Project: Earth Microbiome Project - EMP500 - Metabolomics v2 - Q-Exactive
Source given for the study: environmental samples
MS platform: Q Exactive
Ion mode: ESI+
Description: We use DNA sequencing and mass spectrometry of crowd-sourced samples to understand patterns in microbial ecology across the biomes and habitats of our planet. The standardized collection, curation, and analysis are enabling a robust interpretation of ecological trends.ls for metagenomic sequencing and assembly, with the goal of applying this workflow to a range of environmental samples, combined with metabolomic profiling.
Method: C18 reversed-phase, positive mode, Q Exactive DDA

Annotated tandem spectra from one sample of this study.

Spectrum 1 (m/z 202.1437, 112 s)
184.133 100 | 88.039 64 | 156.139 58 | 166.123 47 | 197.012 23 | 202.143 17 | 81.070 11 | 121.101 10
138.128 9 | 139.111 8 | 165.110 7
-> Ion C10H20NO3+, likely [M+H]+ of C10H19NO3; structure open. (p = 0.90).
Fragment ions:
  81.070 = C6H9+
  88.039 = C3H6NO2+
  121.101 = C9H13+
  138.128 = C9H16N+
  139.111 = C9H15O+
  156.139 = C9H18NO+
  166.123 = C10H16NO+
  184.133 = C10H18NO2+
  202.143 = precursor

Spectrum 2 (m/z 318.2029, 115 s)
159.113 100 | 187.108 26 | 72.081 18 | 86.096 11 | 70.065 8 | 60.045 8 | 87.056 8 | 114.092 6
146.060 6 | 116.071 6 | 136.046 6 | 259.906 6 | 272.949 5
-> Ion C14H28N3O5+, likely [M+H]+ of C14H27N3O5; structure open. Likely class: Carboxylic acids and derivatives. (p = 0.98).
Fragment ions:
  60.045 = C2H6NO+
  70.065 = C4H8N+
  72.081 = C4H10N+
  86.096 = C5H12N+
  87.056 = C3H7N2O+
  114.092 = C6H12NO+
  116.071 = C5H10NO2+
  146.060 = C9H8NO+
  159.113 = C7H15N2O2+
  187.108 = C8H15N2O3+
Chance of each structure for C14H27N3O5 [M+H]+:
  Ser-Val-Leu, CC(C)CC(NC(=O)C(NC(=O)C(N)CO)C(C)C)C(=O)O 0.15
  Ser-Val-Ile, CCC(C)C(NC(=O)C(NC(=O)C(N)CO)C(C)C)C(=O)O 0.12
  other 0.73

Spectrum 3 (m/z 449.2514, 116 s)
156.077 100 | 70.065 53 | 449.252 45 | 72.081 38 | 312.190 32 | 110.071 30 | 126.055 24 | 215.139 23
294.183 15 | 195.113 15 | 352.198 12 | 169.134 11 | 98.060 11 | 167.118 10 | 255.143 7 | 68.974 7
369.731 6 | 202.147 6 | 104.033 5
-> Ion C21H33N6O5+, likely [M+H]+ of C21H32N6O5; structure open. Likely class: Polypeptides. (p = 0.96).
Fragment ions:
  70.065 = C4H8N+
  72.081 = C4H10N+
  98.060 = C5H8NO+
  110.071 = C5H8N3+
  126.055 = C6H8NO2+
  156.077 = C6H10N3O2+
  167.118 = C9H15N2O+
  169.134 = C9H17N2O+
  195.113 = C10H15N2O2+
  215.139 = C10H19N2O3+
  312.190 = C13H24N6O3+•
  352.198 = C16H26N5O4+
  449.252 = precursor
Chance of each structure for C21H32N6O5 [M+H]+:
  CC(C)C(NC(=O)C1CCCN1C(=O)C1CCCN1)C(=O)NC(Cc1cnc[nH]1)C(=O)O (in silico) 0.22
  other 0.78

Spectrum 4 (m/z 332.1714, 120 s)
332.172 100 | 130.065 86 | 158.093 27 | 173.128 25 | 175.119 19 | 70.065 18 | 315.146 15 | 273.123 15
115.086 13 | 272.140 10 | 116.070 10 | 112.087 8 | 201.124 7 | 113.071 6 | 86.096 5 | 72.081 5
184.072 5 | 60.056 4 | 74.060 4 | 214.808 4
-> Ion C16H22N5O3+, likely [M+H]+ of C16H21N5O3; structure open. Likely class: Carboxylic acids and derivatives. (p = 0.96).
Fragment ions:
  70.065 = C4H8N+
  72.081 = C4H10N+
  74.060 = C3H8NO+
  86.096 = C5H12N+
  112.087 = C5H10N3+
  113.071 = C5H9N2O+
  115.086 = C5H11N2O+
  116.070 = C5H10NO2+
  130.065 = C9H8N+
  158.093 = C6H12N3O2+
  173.128 = C8H17N2O2+
  175.119 = C6H15N4O2+
  184.072 = C7H10N3O3+
  201.124 = C9H17N2O3+
  272.140 = C15H18N3O2+
  273.123 = C15H17N2O3+
  315.146 = C16H19N4O3+
  332.172 = precursor
Chance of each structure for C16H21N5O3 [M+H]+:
  N=C(N)NCCCC(NC(=O)Cc1c[nH]c2ccccc12)C(=O)O (in silico) 0.22
  other 0.78

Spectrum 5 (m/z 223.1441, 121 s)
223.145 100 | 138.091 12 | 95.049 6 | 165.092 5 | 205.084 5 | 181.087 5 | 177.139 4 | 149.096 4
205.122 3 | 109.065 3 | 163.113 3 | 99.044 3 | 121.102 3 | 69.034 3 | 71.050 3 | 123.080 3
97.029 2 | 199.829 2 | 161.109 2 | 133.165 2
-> Ion formula C12H19N2O2+; adduct and structure open. (p = 0.96).
Fragment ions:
  69.034 = C4H5O+
  71.050 = C4H7O+
  95.049 = C6H7O+
  97.029 = C5H5O2+
  99.044 = C5H7O2+
  109.065 = C7H9O+
  121.102 = C9H13+
  123.080 = C8H11O+
  138.091 = C8H12NO+
  149.096 = C10H13O+
  163.113 = C11H15O+
  165.092 = C10H13O2+
  177.139 = C11H17N2+
  223.145 = precursor

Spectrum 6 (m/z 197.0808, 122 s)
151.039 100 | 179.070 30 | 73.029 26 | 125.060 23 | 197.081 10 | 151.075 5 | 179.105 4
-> Ion formula C10H13O4+; adduct and structure open. Likely class: Organooxygen compounds. (p = 1.00).
Fragment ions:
  73.029 = C3H5O2+
  125.060 = C7H9O2+
  151.039 = C8H7O3+
  151.075 = C9H11O2+
  179.070 = C10H11O3+
  197.081 = precursor

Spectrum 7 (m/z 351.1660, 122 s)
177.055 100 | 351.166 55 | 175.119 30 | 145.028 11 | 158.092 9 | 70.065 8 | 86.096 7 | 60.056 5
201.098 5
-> Ion C16H23N4O5+, likely [M+H]+ of C16H22N4O5; structure open. Likely class: Carboxylic acids and derivatives. (p = 0.96).
Fragment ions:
  70.065 = C4H8N+
  86.096 = C5H12N+
  145.028 = C9H5O2+
  158.092 = C6H12N3O2+
  175.119 = C6H15N4O2+
  177.055 = C10H9O3+
  201.098 = C7H13N4O3+
  351.166 = precursor
Chance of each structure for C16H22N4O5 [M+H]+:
  COc1cc(C=CC(=O)NC(CCCNC(=N)N)C(=O)O)ccc1O (in silico) 0.20
  COc1ccc(C=CC(=O)NC(CCCN=C(N)N)C(=O)O)cc1O 0.06
  other 0.74

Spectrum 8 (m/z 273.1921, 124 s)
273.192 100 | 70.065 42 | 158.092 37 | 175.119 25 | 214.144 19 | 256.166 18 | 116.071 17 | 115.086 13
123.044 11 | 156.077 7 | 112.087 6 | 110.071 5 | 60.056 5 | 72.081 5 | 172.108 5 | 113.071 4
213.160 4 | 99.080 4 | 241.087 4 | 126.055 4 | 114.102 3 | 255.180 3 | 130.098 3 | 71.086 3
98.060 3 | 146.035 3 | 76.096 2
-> Ion C12H25N4O3+, likely [M+H]+ of C12H24N4O3; structure open. Likely class: Carboxylic acids and derivatives. (p = 0.96).
Fragment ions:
  70.065 = C4H8N+
  71.086 = C5H11+
  72.081 = C4H10N+
  98.060 = C5H8NO+
  99.080 = C6H11O+
  110.071 = C5H8N3+
  112.087 = C5H10N3+
  113.071 = C5H9N2O+
  114.102 = C5H12N3+
  115.086 = C5H11N2O+
  116.071 = C5H10NO2+
  123.044 = C7H7O2+
  126.055 = C6H8NO2+
  130.098 = C5H12N3O+
  156.077 = C6H10N3O2+
  158.092 = C6H12N3O2+
  172.108 = C7H14N3O2+
  175.119 = C6H15N4O2+
  213.160 = C11H21N2O2+
  214.144 = C11H20NO3+
  256.166 = C12H22N3O3+
  273.192 = precursor

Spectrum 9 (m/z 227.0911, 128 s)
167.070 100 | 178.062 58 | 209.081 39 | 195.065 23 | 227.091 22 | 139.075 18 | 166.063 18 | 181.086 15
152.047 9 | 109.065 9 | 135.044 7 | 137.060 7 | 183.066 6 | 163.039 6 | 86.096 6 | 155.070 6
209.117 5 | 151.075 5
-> Ion formula C11H15O5+; adduct and structure open. (p = 1.00).
Fragment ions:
  109.065 = C7H9O+
  135.044 = C8H7O2+
  137.060 = C8H9O2+
  139.075 = C8H11O2+
  151.075 = C9H11O2+
  155.070 = C8H11O3+
  163.039 = C9H7O3+
  166.063 = C9H10O3+•
  167.070 = C9H11O3+
  178.062 = C10H10O3+•
  181.086 = C10H13O3+
  183.066 = C9H11O4+
  195.065 = C10H11O4+
  209.081 = C11H13O4+
  227.091 = precursor

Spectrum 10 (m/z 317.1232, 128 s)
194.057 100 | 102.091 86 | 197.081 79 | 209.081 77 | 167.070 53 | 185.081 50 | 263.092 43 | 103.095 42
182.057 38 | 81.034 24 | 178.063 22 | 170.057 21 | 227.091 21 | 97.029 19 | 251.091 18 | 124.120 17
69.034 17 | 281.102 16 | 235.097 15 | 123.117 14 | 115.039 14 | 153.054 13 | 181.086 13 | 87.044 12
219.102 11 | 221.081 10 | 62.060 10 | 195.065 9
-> Ion C14H21O8+, likely [M+H]+ of C14H20O8; structure open. (p = 0.94).
Fragment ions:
  69.034 = C4H5O+
  81.034 = C5H5O+
  87.044 = C4H7O2+
  97.029 = C5H5O2+
  115.039 = C5H7O3+
  123.117 = C9H15+
  153.054 = C8H9O3+
  167.070 = C9H11O3+
  170.057 = C8H10O4+•
  178.063 = C10H10O3+•
  181.086 = C10H13O3+
  182.057 = C9H10O4+•
  185.081 = C9H13O4+
  194.057 = C10H10O4+•
  195.065 = C10H11O4+
  197.081 = C10H13O4+
  209.081 = C11H13O4+
  219.102 = C13H15O3+
  221.081 = C12H13O4+
  227.091 = C11H15O5+
  235.097 = C13H15O4+
  251.091 = C13H15O5+
  263.092 = C14H15O5+
  281.102 = C14H17O6+

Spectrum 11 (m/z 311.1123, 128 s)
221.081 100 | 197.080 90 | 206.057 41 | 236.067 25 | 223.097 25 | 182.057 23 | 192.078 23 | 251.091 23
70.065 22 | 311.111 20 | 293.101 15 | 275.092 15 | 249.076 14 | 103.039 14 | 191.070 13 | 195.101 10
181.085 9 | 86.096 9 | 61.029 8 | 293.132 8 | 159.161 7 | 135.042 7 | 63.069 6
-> Best formula C15H18O7 as [M+H]+; not identified further.
Fragment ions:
  61.029 = C2H5O2+
  103.039 = C4H7O3+
  181.085 = C10H13O3+
  182.057 = C9H10O4+•
  191.070 = C11H11O3+
  192.078 = C11H12O3+•
  197.080 = C10H13O4+
  206.057 = C11H10O4+•
  221.081 = C12H13O4+
  223.097 = C12H15O4+
  236.067 = C12H12O5+•
  249.076 = C13H13O5+
  251.091 = C13H15O5+
  275.092 = C15H15O5+
  311.111 = precursor

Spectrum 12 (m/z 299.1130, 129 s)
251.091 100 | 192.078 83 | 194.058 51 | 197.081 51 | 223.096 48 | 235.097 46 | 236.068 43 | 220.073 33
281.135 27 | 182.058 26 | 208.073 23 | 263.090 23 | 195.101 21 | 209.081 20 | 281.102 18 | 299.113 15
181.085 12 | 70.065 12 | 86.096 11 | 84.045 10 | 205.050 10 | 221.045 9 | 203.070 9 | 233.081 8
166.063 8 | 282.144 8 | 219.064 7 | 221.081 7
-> Ion C14H19O7+; neutral C14H18O7, RDBE 6; structure open.
Fragment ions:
  181.085 = C10H13O3+
  182.058 = C9H10O4+•
  192.078 = C11H12O3+•
  194.058 = C10H10O4+•
  195.101 = C11H15O3+
  197.081 = C10H13O4+
  203.070 = C12H11O3+
  205.050 = C11H9O4+
  208.073 = C11H12O4+•
  209.081 = C11H13O4+
  220.073 = C12H12O4+•
  221.045 = C11H9O5+
  221.081 = C12H13O4+
  223.096 = C12H15O4+
  233.081 = C13H13O4+
  235.097 = C13H15O4+
  236.068 = C12H12O5+•
  251.091 = C13H15O5+
  281.102 = C14H17O6+
  299.113 = precursor

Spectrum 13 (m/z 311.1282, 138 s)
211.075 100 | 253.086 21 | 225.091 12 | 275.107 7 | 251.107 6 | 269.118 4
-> Ion formula C19H19O4+; adduct and structure open. (p = 1.00).
Fragment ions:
  211.075 = C14H11O2+
  225.091 = C15H13O2+
  251.107 = C17H15O2+
  253.086 = C16H13O3+
  269.118 = C17H17O3+
  275.107 = C19H15O2+

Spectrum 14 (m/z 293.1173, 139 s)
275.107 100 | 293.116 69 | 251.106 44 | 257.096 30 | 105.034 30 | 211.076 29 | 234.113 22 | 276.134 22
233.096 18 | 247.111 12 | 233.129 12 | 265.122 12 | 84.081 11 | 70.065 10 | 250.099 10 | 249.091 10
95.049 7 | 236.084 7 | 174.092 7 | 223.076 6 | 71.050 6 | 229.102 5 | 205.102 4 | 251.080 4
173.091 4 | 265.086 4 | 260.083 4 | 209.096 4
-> Formula only (level 4): ion C19H17O3+; adduct uncertain.
Fragment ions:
  71.050 = C4H7O+
  95.049 = C6H7O+
  105.034 = C7H5O+
  209.096 = C15H13O+
  211.076 = C14H11O2+
  223.076 = C15H11O2+
  229.102 = C18H13+
  233.096 = C17H13O+
  247.111 = C18H15O+
  249.091 = C17H13O2+
  250.099 = C17H14O2+•
  251.106 = C17H15O2+
  257.096 = C19H13O+
  265.086 = C17H13O3+
  265.122 = C18H17O2+
  275.107 = C19H15O2+
  293.116 = precursor

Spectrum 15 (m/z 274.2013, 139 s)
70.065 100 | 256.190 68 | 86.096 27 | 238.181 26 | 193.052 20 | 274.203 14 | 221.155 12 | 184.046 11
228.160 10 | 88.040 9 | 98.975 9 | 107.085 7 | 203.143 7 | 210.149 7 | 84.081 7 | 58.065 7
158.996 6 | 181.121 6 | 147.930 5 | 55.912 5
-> Ion formula probably C14H28NO4+. (p = 0.73).
Fragment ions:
  58.065 = C3H8N+
  70.065 = C4H8N+
  84.081 = C5H10N+
  86.096 = C5H12N+
  88.040 = C3H6NO2+
  107.085 = C8H11+
  203.143 = C14H19O+
  210.149 = C12H20NO2+
  228.160 = C12H22NO3+
  238.181 = C14H24NO2+
  256.190 = C14H26NO3+
  274.203 = precursor

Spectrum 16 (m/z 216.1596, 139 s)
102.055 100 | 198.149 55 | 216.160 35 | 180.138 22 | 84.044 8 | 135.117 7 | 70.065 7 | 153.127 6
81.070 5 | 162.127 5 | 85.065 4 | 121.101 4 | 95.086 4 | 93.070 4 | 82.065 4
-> Ion C11H22NO3+, likely [M+H]+ of C11H21NO3; structure open. (p = 0.72).
Fragment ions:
  70.065 = C4H8N+
  81.070 = C6H9+
  82.065 = C5H8N+
  84.044 = C4H6NO+
  85.065 = C5H9O+
  93.070 = C7H9+
  95.086 = C7H11+
  102.055 = C4H8NO2+
  121.101 = C9H13+
  135.117 = C10H15+
  153.127 = C10H17O+
  162.127 = C11H16N+
  180.138 = C11H18NO+
  198.149 = C11H20NO2+
  216.160 = precursor

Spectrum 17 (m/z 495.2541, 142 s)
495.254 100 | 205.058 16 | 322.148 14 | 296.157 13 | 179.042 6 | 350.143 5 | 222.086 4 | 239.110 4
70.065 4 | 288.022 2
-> Unknown.

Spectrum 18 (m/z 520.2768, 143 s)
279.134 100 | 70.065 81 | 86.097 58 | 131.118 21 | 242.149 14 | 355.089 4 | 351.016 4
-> Ion C25H38N5O7+, likely [M+H]+ of C25H37N5O7; structure open. (p = 0.94).
Fragment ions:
  70.065 = C4H8N+
  86.097 = C5H12N+
  131.118 = C6H15N2O+
  242.149 = C11H20N3O3+
  279.134 = C14H19N2O4+
Chance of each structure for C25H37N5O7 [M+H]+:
  CC(C)CC(N)C(=O)NC(CCC(N)=O)C(=O)N1CCCC1C(=O)NC(Cc1ccc(O)cc1)C(=O)O (in silico) 0.17
  other 0.83

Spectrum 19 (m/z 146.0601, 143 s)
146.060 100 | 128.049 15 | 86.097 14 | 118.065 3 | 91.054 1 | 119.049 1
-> Ion formula C9H8NO+; adduct and structure open. Likely class: Indoles and derivatives. (p = 1.00).
Fragment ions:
  91.054 = C7H7+
  118.065 = C8H8N+
  119.049 = C8H7O+
  128.049 = C9H6N+
  146.060 = precursor

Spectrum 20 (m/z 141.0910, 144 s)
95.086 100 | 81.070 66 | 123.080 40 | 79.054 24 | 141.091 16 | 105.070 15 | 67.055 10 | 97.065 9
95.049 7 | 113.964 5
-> Level 3: related to the [M+H]+ ion of Terrein, CCCC1CC(=O)C(=O)C1=O, with +H2 -O (-13.9793 Da). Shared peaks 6, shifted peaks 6. Likely C8H12O2, observed as [M+H]+. Suggests a carbonyl reduced to CH2. The scaffold is a hypothesis.
Fragment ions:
  67.055 = C5H7+
  79.054 = C6H7+
  81.070 = C6H9+
  95.049 = C6H7O+
  95.086 = C7H11+
  97.065 = C6H9O+
  105.070 = C8H9+
  123.080 = C8H11O+
  141.091 = precursor

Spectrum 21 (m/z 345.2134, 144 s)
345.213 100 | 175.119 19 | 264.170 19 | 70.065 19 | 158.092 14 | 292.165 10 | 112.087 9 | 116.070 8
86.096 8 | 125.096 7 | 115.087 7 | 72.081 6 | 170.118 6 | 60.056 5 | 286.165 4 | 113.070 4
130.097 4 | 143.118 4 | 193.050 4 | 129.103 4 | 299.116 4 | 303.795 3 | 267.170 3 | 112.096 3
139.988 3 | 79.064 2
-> Ion C15H29N4O5+, likely [M+H]+ of C15H28N4O5; structure open. Likely class: Carboxylic acids and derivatives. (p = 0.96).
Fragment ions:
  70.065 = C4H8N+
  72.081 = C4H10N+
  86.096 = C5H12N+
  112.087 = C5H10N3+
  113.070 = C5H9N2O+
  115.087 = C5H11N2O+
  116.070 = C5H10NO2+
  125.096 = C8H13O+
  129.103 = C6H13N2O+
  130.097 = C5H12N3O+
  143.118 = C7H15N2O+
  158.092 = C6H12N3O2+
  170.118 = C9H16NO2+
  175.119 = C6H15N4O2+
  264.170 = C14H22N3O2+
  267.170 = C14H23N2O3+
  286.165 = C14H24NO5+
  292.165 = C15H22N3O3+
  345.213 = precursor
Chance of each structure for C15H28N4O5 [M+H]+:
  N=C(N)NCCCC(NC(=O)CCCCCCCC(=O)O)C(=O)O (in silico) 0.18
  other 0.82

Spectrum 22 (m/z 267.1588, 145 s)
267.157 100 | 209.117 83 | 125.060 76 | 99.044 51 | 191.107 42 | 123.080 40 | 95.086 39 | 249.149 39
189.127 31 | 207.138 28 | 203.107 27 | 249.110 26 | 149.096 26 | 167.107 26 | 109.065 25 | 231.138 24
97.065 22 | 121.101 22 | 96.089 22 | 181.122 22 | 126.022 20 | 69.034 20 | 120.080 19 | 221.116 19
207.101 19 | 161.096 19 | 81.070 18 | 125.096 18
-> Formula only (level 4): ion C15H23O4+; adduct uncertain.
Fragment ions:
  69.034 = C4H5O+
  81.070 = C6H9+
  95.086 = C7H11+
  97.065 = C6H9O+
  99.044 = C5H7O2+
  109.065 = C7H9O+
  121.101 = C9H13+
  123.080 = C8H11O+
  125.060 = C7H9O2+
  125.096 = C8H13O+
  149.096 = C10H13O+
  161.096 = C11H13O+
  167.107 = C10H15O2+
  181.122 = C11H17O2+
  189.127 = C13H17O+
  191.107 = C12H15O2+
  203.107 = C13H15O2+
  207.101 = C12H15O3+
  207.138 = C13H19O2+
  209.117 = C12H17O3+
  231.138 = C15H19O2+
  249.149 = C15H21O3+
  267.157 = precursor
